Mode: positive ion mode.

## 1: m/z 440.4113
81.0700,2 C6H9+
84.0808,4 C5H10N+
85.0648,5 C5H9O+
95.0855,2
102.0913,18 C5H12NO+
123.1168,3 C9H15+
135.0804,2
283.2625,48 C18H35O2+
300.2891,5 C18H38NO2+
338.3777,2
340.3203,52 C21H42NO2+
354.3726,2 C23H48NO+ (C4H6O2 lost)
422.4328,2
440.4090,100 precursor
Call: Likely formula C27H53NO3 ([M+H]+, ion C27H54NO3+). Class: Fatty Acyls. Observed at 36 s.
Candidates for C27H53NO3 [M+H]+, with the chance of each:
CCCCCCCCCCCCCCCC(=O)OCCN1C(C)(C)CC(O)CC1(C)C (in silico) 0.20
none of these 0.80

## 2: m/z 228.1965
67.0543,8 C5H7+
81.0699,48 C6H9+
83.0855,26 C6H11+
91.0542,9 C7H7+
93.0699,13 C7H9+
95.0855,100 C7H11+
97.1012,14 C7H13+
109.1012,46 C8H13+
119.0854,12 C9H11+
133.1011,13 C10H13+ (C3H13NO2 lost)
147.1165,8 C11H15+ (C2H11NO2 lost)
151.1478,7 C11H19+ (C2H7NO2 lost)
175.1478,36 C13H19+ (2 H2O + NH3 lost)
193.1584,10 C13H21O+ (H2O + NH3 lost)
Call: The ion is C13H26NO2+. Class: Fatty Acyls. Observed at 36 s.

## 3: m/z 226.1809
67.0543,25
79.0543,43 C6H7+
81.0699,100 C6H9+
83.0856,23 C6H11+
91.0543,31 C7H7+
93.0700,50 C7H9+
95.0856,90 C7H11+
107.0855,51 C8H11+
121.1011,25 C9H13+
131.0855,56 C10H11+ (C3H13NO2 lost)
163.1480,24 C12H19+ (CH5NO2 lost)
173.1322,53 C13H17+ (2 H2O + NH3 lost)
180.1745,21 C12H22N+ (CH2O2 lost)
226.1798,25 precursor
Call: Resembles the [M+H-H2O]+ spectrum of Brassylic acid (O=C(O)CCCCCCCCCCCC(=O)O, m/z 227.1642); the precursor differs by +HN -O. That gives C13H24NO2+. Most simply O replaced by NH (such as acid to amide), position undetermined. The scaffold is a hypothesis. Observed at 37 s.

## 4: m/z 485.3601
53.9281,3
81.0700,2 C6H9+
84.0808,7 C5H10N+
102.0914,53 C5H12NO+
123.1168,5 C9H15+
128.1069,6 C7H14NO+
133.1011,3 C10H13+
162.0758,1
184.1693,39 C11H22NO+
202.1072,6 C9H16NO4+
302.1956,8 C15H28NO5+
345.2372,1
385.2691,6 C20H37N2O5+
485.3575,100 precursor
Call: Likely formula C26H48N2O6 ([M+H]+, ion C26H49N2O6+). Class: Piperidines. Observed at 37 s.
Candidates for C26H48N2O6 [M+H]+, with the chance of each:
CC1(C)CC(OC(=O)CCC(=O)OC2CC(C)(C)N(CCO)C(C)(C)C2)CC(C)(C)N1CCO 0.49
CCON1C(C)(C)CC(OC(=O)CCC(=O)OC2CC(C)(C)N(OCC)C(C)(C)C2)CC1(C)C 0.05
none of these 0.46

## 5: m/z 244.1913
69.0700,16 C5H9+
79.0542,18 C6H7+
81.0699,46 C6H9+
83.0856,39 C6H11+
93.0699,27 C7H9+
95.0855,49 C7H11+
97.1012,32 C7H13+
102.0912,16 C5H12NO+
107.0855,28 C8H11+
121.1011,25 C9H13+
163.1479,43 C12H19+ (CH7NO3 lost)
180.1743,30 C12H22N+ (CH2O2 + H2O lost)
181.1582,19 C12H21O+ (CH5NO2 lost)
226.1797,100 C13H24NO2+ (H2O lost)
Call: Likely formula C13H25NO3 ([M+H]+, ion C13H26NO3+). Class: Fatty Acyls. Observed at 38 s.
Candidates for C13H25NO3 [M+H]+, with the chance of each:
13-amino-13-oxotridecanoic acid, NC(=O)CCCCCCCCCCCC(=O)O (in silico) 0.21
none of these 0.79

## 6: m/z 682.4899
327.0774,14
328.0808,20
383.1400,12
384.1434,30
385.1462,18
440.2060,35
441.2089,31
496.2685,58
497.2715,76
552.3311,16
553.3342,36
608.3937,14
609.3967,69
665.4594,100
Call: No annotation. Observed at 39 s.

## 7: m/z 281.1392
69.0336,28 C4H5O+
73.0648,10 C4H9O+
83.0492,12 C5H7O+
85.0284,15 C4H5O2+
91.0389,5 C3H7O3+
91.0542,16 C7H7+
105.0698,12 C8H9+
107.0855,100 C8H11+
111.0441,10 C6H7O2+
119.0854,12 C9H11+
129.0545,8 C6H9O3+
133.0646,8 C9H9O+
135.0803,95 C9H11O+
147.0650,7 C6H11O4+
Call: The ion is C15H21O5+. Observed at 41 s.
Candidates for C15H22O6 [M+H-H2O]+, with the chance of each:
Cc1ccc(C2OC(CO)C(O)C(C(O)CO)O2)cc1C 0.27
Cc1ccc(C2OCC(O)C(C(O)C(O)CO)O2)cc1C 0.09
Cc1ccc(C2OCC(O)C(C(O)C(O)CO)O2)c(C)c1 0.07
none of these 0.57

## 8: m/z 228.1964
67.0543,29 C5H7+
69.0699,9 C5H9+
79.0543,9 C6H7+
81.0699,50 C6H9+
83.0855,25 C6H11+
93.0699,14 C7H9+
95.0855,100 C7H11+
97.1012,16 C7H13+
109.1012,48 C8H13+
119.0854,12 C9H11+
133.1010,13 C10H13+ (C3H13NO2 lost)
147.1166,9 C11H15+ (C2H11NO2 lost)
175.1478,33 C13H19+ (2 H2O + NH3 lost)
193.1583,12 C13H21O+ (H2O + NH3 lost)
Call: The ion is C13H26NO2+. Class: Fatty Acyls. Observed at 42 s.

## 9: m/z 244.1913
81.0699,48 C6H9+
83.0856,33 C6H11+
93.0701,16 C7H9+
95.0855,37 C7H11+
97.1012,22 C7H13+
102.0913,83 C5H12NO+
103.0946,20
107.0855,23 C8H11+
121.1011,20 C9H13+
123.1168,23 C9H15+
163.1479,34 C12H19+ (CH7NO3 lost)
180.1745,37 C12H22N+ (CH2O2 + H2O lost)
181.1582,16 C12H21O+ (CH5NO2 lost)
226.1797,100 C13H24NO2+ (H2O lost)
Call: Likely formula C13H25NO3 ([M+H]+, ion C13H26NO3+). Class: Fatty Acyls. Observed at 44 s.
Candidates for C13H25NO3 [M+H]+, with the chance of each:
13-amino-13-oxotridecanoic acid, NC(=O)CCCCCCCCCCCC(=O)O (in silico) 0.21
none of these 0.79

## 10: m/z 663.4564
55.0287,3
251.0465,3
327.0776,50
383.1402,47 C22H24O4P+
439.2028,62 C26H32O4P+
495.2654,100 C30H40O4P+
551.3281,57 C34H48O4P+
607.3906,64 C38H56O4P+ (C4H8 lost)
663.4534,27 precursor
Call: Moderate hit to Tris(2,4-di-tert-butylphenyl)phosphate, CC(C)(C)c1ccc(OP(=O)(Oc2ccc(C(C)(C)C)cc2C(C)(C)C)Oc2ccc(C(C)(C)C)cc2C(C)(C)C)c(C(C)(C)C)c1; C42H63O4P as [M+H]+. The formula is firmer than the structure. Class: Organic phosphoric acids and derivatives. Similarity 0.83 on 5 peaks. Observed at 45 s.

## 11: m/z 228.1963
67.0543,25 C5H7+
69.0700,11 C5H9+
79.0542,10 C6H7+
81.0699,48 C6H9+
83.0855,26 C6H11+
93.0699,14 C7H9+
95.0856,100 C7H11+
97.1012,18 C7H13+
104.9924,9
109.1012,46 C8H13+
119.0855,14 C9H11+
133.1010,15 C10H13+ (C3H13NO2 lost)
175.1478,35 C13H19+ (2 H2O + NH3 lost)
193.1579,9 C13H21O+ (H2O + NH3 lost)
Call: The ion is C13H26NO2+. Class: Fatty Acyls. Observed at 47 s.

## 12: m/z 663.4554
55.0288,2
251.0458,3
302.3047,3
327.0773,54 C18H16O4P+
327.3813,2
383.1399,47 C22H24O4P+
439.2025,58 C26H32O4P+
495.2649,100 C30H40O4P+
551.3275,56 C34H48O4P+
607.3900,66 C38H56O4P+ (C4H8 lost)
625.5733,3
627.5724,2
645.9359,3
663.4530,23 precursor
Call: The ion is C42H64O4P+. Class: Organic phosphoric acids and derivatives. Observed at 50 s.

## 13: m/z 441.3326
81.0698,1
84.0807,4 C5H10N+
85.0646,2 C5H9O+
112.8958,2
114.8926,1
123.1164,2 C9H15+
140.1432,40 C9H18N+
184.1693,11 C11H22NO+
202.1071,4 C9H16NO4+
301.2108,3
302.1959,2 C15H28NO5+
341.2426,16 C18H33N2O4+
441.3314,100 precursor
Call: Likely formula C24H44N2O5 ([M+H]+, ion C24H45N2O5+). Observed at 66 s.

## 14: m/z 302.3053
67.0541,3
69.0697,2
81.0699,19 C6H9+
83.0855,2
84.0808,8
95.0855,11 C7H11+
102.0913,100
109.1010,3
123.1167,25 C9H15+
128.1070,5
254.2835,8 C17H36N+ (CH4O2 lost)
266.2837,4 C18H36N+ (2 H2O lost)
284.2942,32 C18H38NO+ (H2O lost)
302.3051,5 precursor
Call: The ion is C18H40NO2+. Observed at 73 s.

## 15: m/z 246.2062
81.0699,4 C6H9+
84.0807,18 C5H10N+
85.0648,10 C5H9O+
102.0912,2 C5H12NO+
106.0862,35 C4H12NO2+
123.1167,4 C9H15+
146.1173,83 C7H16NO2+
246.2057,100 precursor
Call: Level 3: related to the [M+H]+ ion of 4-Hydroxy-1-(2-hydroxyethyl)-2,2,6,6-tetramethylpiperidine, CC1(C)CC(O)CC(C)(C)N1CCO, with +C2H4O (+44.0262 Da). Formula C13H27NO3, [M+H]+. The formula is firmer than the structure. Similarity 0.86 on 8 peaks. Observed at 78 s.

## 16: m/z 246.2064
53.0343,6
84.0805,17 C5H10N+
85.0645,11 C5H9O+
102.0910,18 C5H12NO+
106.0862,33 C4H12NO2+
112.8957,9
114.8927,8
142.9533,6
146.1171,83 C7H16NO2+
171.1578,7
199.9297,6
246.2056,100 precursor
Call: Likely formula C13H27NO3 ([M+H]+, ion C13H28NO3+). Observed at 84 s.
Candidates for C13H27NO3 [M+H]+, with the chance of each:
CC1(C)CC(O)CC(C)(C)N1CCOCCO (in silico) 0.17
CC(C)(O)CON1C(C)(C)CC(O)CC1(C)C 0.09
none of these 0.74

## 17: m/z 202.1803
81.0698,4 C6H9+
84.0807,12 C5H10N+ tetrahydropyridinium (piperidine type)
85.0647,13 C5H9O+
102.0912,100 C5H12NO+
123.1166,4 C9H15+ (C2H9NO2 lost)
202.1797,97 precursor
Call: [M+H]+, C11H23NO2, CC1(C)CC(O)CC(C)(C)N1CCO, 4-Hydroxy-1-(2-hydroxyethyl)-2,2,6,6-tetramethylpiperidine [level 2]. Observed at 90 s.

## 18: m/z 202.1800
71.0602,11
76.0216,5
81.0698,6 C6H9+
83.0853,5 C6H11+
84.0808,15 C5H10N+ tetrahydropyridinium (piperidine type)
85.0648,14 C5H9O+
92.9106,3
98.0963,4
102.0913,100 C5H12NO+
103.0323,6
123.1166,4 C9H15+ (C2H9NO2 lost)
153.1384,5
189.2127,3
202.1798,97 precursor
Call: [M+H]+, C11H23NO2, CC1(C)CC(O)CC(C)(C)N1CCO, 4-Hydroxy-1-(2-hydroxyethyl)-2,2,6,6-tetramethylpiperidine [level 2]. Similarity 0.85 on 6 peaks. Observed at 96 s.

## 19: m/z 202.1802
53.0595,3
67.0541,6 C5H7+
81.0698,48 C6H9+
84.0806,8 C5H10N+ tetrahydropyridinium (piperidine type)
85.0647,19 C5H9O+
90.9083,2
91.8916,3
95.0856,6 C7H11+
102.0912,87 C5H12NO+
123.1166,41 C9H15+ (C2H9NO2 lost)
146.1171,8 C7H16NO2+ (C4H8 lost)
152.8766,2
202.1796,100 precursor
Call: [M+H]+, C11H23NO2, CC1(C)CC(O)CC(C)(C)N1CCO, 4-Hydroxy-1-(2-hydroxyethyl)-2,2,6,6-tetramethylpiperidine [level 2]. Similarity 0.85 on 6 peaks. Observed at 102 s.

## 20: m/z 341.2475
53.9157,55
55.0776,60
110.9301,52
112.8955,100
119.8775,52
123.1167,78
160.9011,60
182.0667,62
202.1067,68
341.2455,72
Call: Unknown. Observed at 109 s.

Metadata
Instrument: Thermo Fusion
Run type: standard
Method: positive ion mode
Material: metabolite standards
Title: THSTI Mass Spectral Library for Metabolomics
